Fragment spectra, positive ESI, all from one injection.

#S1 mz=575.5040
575.5025 [999] precursor; 95.0858 [449] C7H11+; 81.0704 [388] C6H9+; 109.1013 [309] C8H13+; 57.0706 [276] C4H9+; 67.0549 [227] C5H7+; 71.0862 [201] C5H11+; 83.0860 [197] C6H11+; 85.1015 [161] C6H13+; 123.1165 [145] C9H15+; 97.1014 [129] C7H13+; 263.2369 [122] C18H31O+; 69.0705 [112] C5H9+; 137.1324 [86] C10H17+; 239.2364 [77] C16H31O+; 121.1011 [74] C9H13+; 107.0856 [72] C8H11+; 93.0701 [59] C7H9+; 55.0550 [51] C4H7+; 119.0855 [47] C9H11+; 135.1167 [42] C10H15+; 133.1014 [40] C10H13+; 245.2266 [38] C18H29+; 79.0546 [38] C6H7+; 567.2042 [37]; 111.1172 [35] C8H15+; 510.4124 [35]; 149.1323 [34] C11H17+
-> Ion formula C37H67O4+; adduct and structure open. Class: Glycerolipids. It comes off at 8.4 min.

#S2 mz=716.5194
575.5024 [999] C37H67O4+; 95.0859 [107] C7H11+; 81.0704 [103] C6H9+; 109.1014 [82] C8H13+; 239.2370 [72] C16H31O+; 85.1015 [63] C6H13+; 67.0548 [59] C5H7+; 57.0706 [57] C4H9+; 83.0861 [51] C6H11+; 97.1014 [49] C7H13+; 123.1167 [46] C9H15+; 263.2589 [40]; 71.0860 [36]; 601.5219 [35]; 137.1325 [32]; 262.2516 [31]; 337.2746 [27]; 263.2343 [27]; 55.0550 [27]; 306.2772 [25]; 133.1012 [25]; 135.1168 [25]; 313.2734 [22]; 69.0705 [22]; 510.4233 [21]; 107.0859 [21]; 233.0542 [21]; 227.9664 [20]
-> Level 3: PE 34:2 | C39H74NO8P | [M+H]+. It comes off at 8.0 min.

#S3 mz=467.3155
467.3152 [999] precursor; 449.3055 [852] C30H41O3+; 245.1895 [831] C17H25O+; 431.2958 [288] C30H39O2+; 351.2692 [229] C25H35O+; 155.0708 [216] C8H11O3+; 95.0862 [194] C7H11+; 109.1019 [152] C8H13+; 145.1018 [151] C11H13+; 159.1175 [147] C12H15+; 231.1751 [141] C16H23O+; 121.1017 [137] C9H13+; 423.3259 [133] C29H43O2+; 257.1906 [126] C18H25O+; 219.1381 [124] C14H19O2+; 309.2222 [110] C22H29O+; 297.2210 [99] C21H29O+; 81.0707 [97] C6H9+; 203.1432 [93] C14H19O+; 311.2374 [93] C22H31O+; 107.0863 [93] C8H11+; 217.1591 [93] C15H21O+; 403.2997 [92] C29H39O+; 173.1327 [90] C13H17+; 161.1321 [80] C12H17+; 133.1011 [80] C10H13+; 119.0858 [78] C9H11+; 337.2538 [75] C24H33O+
-> Ion formula C30H43O4+; adduct and structure open. It comes off at 7.5 min.

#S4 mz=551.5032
551.5026 [999] precursor; 57.0706 [556] C4H9+; 71.0862 [360] C5H11+; 95.0859 [324] C7H11+; 109.1013 [265] C8H13+; 81.0705 [261] C6H9+; 83.0860 [225] C6H11+; 85.1017 [224] C6H13+; 97.1017 [124] C7H13+; 239.2362 [116] C16H31O+; 123.1171 [94] C9H15+; 69.0707 [85] C5H9+; 67.0549 [83] C5H7+; 137.1326 [69] C10H17+; 55.0548 [40] C4H7+; 307.8325 [38]; 295.8630 [38]; 77.1039 [36]; 77.0990 [30]; 125.9332 [30]; 86.9245 [30]; 60.0550 [27]
-> Ion formula C35H67O4+; adduct and structure open. It comes off at 7.4 min.

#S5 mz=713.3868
713.3856 [999] precursor; 551.3337 [731] C32H48NaO6+; 491.3128 [214] C30H44NaO4+; 185.0410 [48]; 509.1877 [24]; 56.0140 [17]; 62.9411 [16]
-> Ion formula C38H58NaO11+; adduct and structure open. It comes off at 7.3 min.

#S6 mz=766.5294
89.0601 [999] C4H9O2+; 133.0859 [692] C6H13O3+; 291.2314 [310] C19H31O2+; 87.0444 [277] C4H7O2+; 177.1120 [261] C8H17O4+; 71.0861 [253] C5H11+; 247.2052 [231] C17H27O+; 184.0736 [153] C9H12O4+•; 57.0705 [150] C4H9+; 625.5159 [137]; 85.1016 [129] C6H13+; 165.0904 [85] C10H13O2+; 707.9133 [77]; 121.0650 [73] C8H9O+; 490.7171 [65]; 175.0960 [63] C8H15O4+; 519.6786 [62]; 312.7563 [60]; 135.1160 [54] C10H15+; 202.7732 [53]; 103.0330 [52]; 82.8838 [51]; 118.0633 [49]
-> Ion formula C39H76NO13+; adduct and structure open. It comes off at 8.4 min.

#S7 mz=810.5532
89.0601 [999] C4H9O2+; 133.0859 [995] C6H13O3+; 291.2317 [372] C19H31O2+; 247.2051 [339] C17H27O+; 87.0447 [314] C4H7O2+; 71.0861 [312] C5H11+; 177.1120 [293] C8H17O4+; 85.1018 [275] C6H13+; 131.0702 [133] C6H11O3+; 57.0707 [112] C4H9+; 184.0745 [104]; 147.0801 [89] C10H11O+; 121.0646 [86] C8H9O+; 175.0969 [78] C8H15O4+; 752.9157 [73]; 694.8719 [66]; 524.6912 [62]; 73.0656 [60] C4H9O+; 238.9569 [57]; 84.9481 [57]; 156.9364 [56]; 78.8758 [48]
-> Likely formula C41H76O14 ([M+NH4]+, ion C41H80NO14+). It comes off at 8.4 min.
Structure candidates for C41H76O14 [M+NH4]+, most likely first: CCCCCCCCCc1ccc(OCCOCCOCCOCCOCCOCCOCCOCCOCCOCCOCCOCCOCCO)cc1 0.46 | CCCCCCC(C)(C)c1ccc(OCCOCCOCCOCCOCCOCCOCCOCCOCCOCCOCCOCCOCCO)cc1 0.07 | CCC(C)CCC(CC)c1ccc(OCCOCCOCCOCCOCCOCCOCCOCCOCCOCCOCCOCCOCCO)cc1 0.05 | CCCCCC(C)(CC)c1ccc(OCCOCCOCCOCCOCCOCCOCCOCCOCCOCCOCCOCCOCCO)cc1 0.04 | none of these 0.38

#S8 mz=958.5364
127.0389 [999]; 145.0493 [979] C6H9O4+; 163.0598 [932] C6H11O5+; 307.1018 [510] C12H19O9+; 85.0288 [440] C4H5O2+; 103.0392 [433] C4H7O3+; 271.0806 [340] C12H15O7+; 289.0910 [274] C12H17O8+; 437.3410 [250] C30H45O2+; 97.0286 [137] C5H5O2+; 187.0600 [99] C8H11O5+; 109.0285 [80] C6H5O2+; 205.0700 [65] C8H13O6+; 99.0444 [53] C5H7O2+; 253.0703 [48] C12H13O6+; 169.0490 [35]; 95.0860 [32]; 69.0340 [27]; 187.1476 [25]; 109.1010 [25]; 203.1798 [22]; 201.1622 [22]; 455.3520 [22]; 189.1634 [21]
-> Likely formula C48H76O18 ([M+NH4]+, ion C48H80NO18+). It comes off at 7.0 min.

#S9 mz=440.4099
440.4090 [999] precursor; 340.3203 [473] C21H42NO2+; 283.2631 [136] C18H35O2+; 300.2895 [106] C18H38NO2+; 62.0607 [61] C2H8NO+; 102.0917 [21] C5H12NO+; 81.0704 [15]; 85.0652 [14]; 258.0737 [13]; 123.1169 [13]; 76.9715 [11]
-> Likely formula C27H53NO3 ([M+H]+, ion C27H54NO3+). It comes off at 7.5 min.
Structure candidates for C27H53NO3 [M+H]+, most likely first: CCCCCCCCCCCCCCCC(=O)OCCN1C(C)(C)CC(O)CC1(C)C (in silico) 0.20 | none of these 0.80

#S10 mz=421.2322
421.2320 [999] precursor; 321.1432 [292] C12H27NaO6P+; 146.9817 [179] C2H5NaO4P+; 221.0548 [64] C6H15NaO5P+; 203.0443 [42] C6H13NaO4P+; 95.0859 [15] C7H11+; 109.1012 [12] C8H13+; 246.1904 [12]; 238.9668 [11]; 281.2993 [10]; 76.8903 [10]; 105.9584 [10]; 118.9065 [10]; 320.3950 [9]
-> Likely formula C18H39O7P ([M+Na]+, ion C18H39NaO7P+). It comes off at 8.2 min.
Structure candidates for C18H39O7P [M+Na]+, most likely first: Tri(butoxyethyl)phosphate, CCCCOCCOP(=O)(OCCOCCCC)OCCOCCCC 0.17 | none of these 0.83

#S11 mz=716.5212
575.5026 [999] C37H67O4+; 95.0858 [125] C7H11+; 81.0704 [108] C6H9+; 57.0706 [58] C4H9+; 123.1168 [55] C9H15+; 109.1013 [54] C8H13+; 239.2369 [50] C16H31O+; 263.2365 [45] C18H31O+; 306.2790 [41] C20H36NO+; 71.0863 [37]; 67.0548 [31]; 83.0862 [30]; 69.0704 [27]; 223.8118 [25]; 501.8445 [24]; 428.7841 [24]; 402.3021 [21]; 163.1480 [21]; 79.0545 [21]; 97.1020 [21]; 167.8987 [21]; 107.0854 [20]
-> Level 3: PE 34:2 | C39H74NO8P | [M+H]+. Sum composition; the individual chains are not resolved. It comes off at 7.5 min.

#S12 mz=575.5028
575.5023 [999] precursor; 95.0859 [463] C7H11+; 81.0704 [362] C6H9+; 109.1013 [262] C8H13+; 83.0860 [237] C6H11+; 71.0861 [233] C5H11+; 67.0549 [227] C5H7+; 57.0706 [225] C4H9+; 123.1167 [150] C9H15+; 85.1017 [135] C6H13+; 69.0706 [126] C5H9+; 97.1014 [121] C7H13+; 263.2367 [106] C18H31O+; 137.1324 [93] C10H17+; 121.1011 [86] C9H13+; 239.2363 [83] C16H31O+; 107.0857 [70] C8H11+; 55.0550 [68] C4H7+; 93.0702 [57] C7H9+; 111.1169 [56] C8H15+; 135.1168 [53] C10H15+; 133.1010 [47] C10H13+; 79.0547 [45] C6H7+; 119.0858 [43] C9H11+; 163.1479 [38] C12H19+; 175.1481 [36] C13H19+; 105.0703 [32] C8H9+; 147.1170 [31] C11H15+
-> Ion formula C37H67O4+; adduct and structure open. It comes off at 7.5 min.

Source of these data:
Species: Hechtia texensis
Acquired on: Orbitrap Fusion
Run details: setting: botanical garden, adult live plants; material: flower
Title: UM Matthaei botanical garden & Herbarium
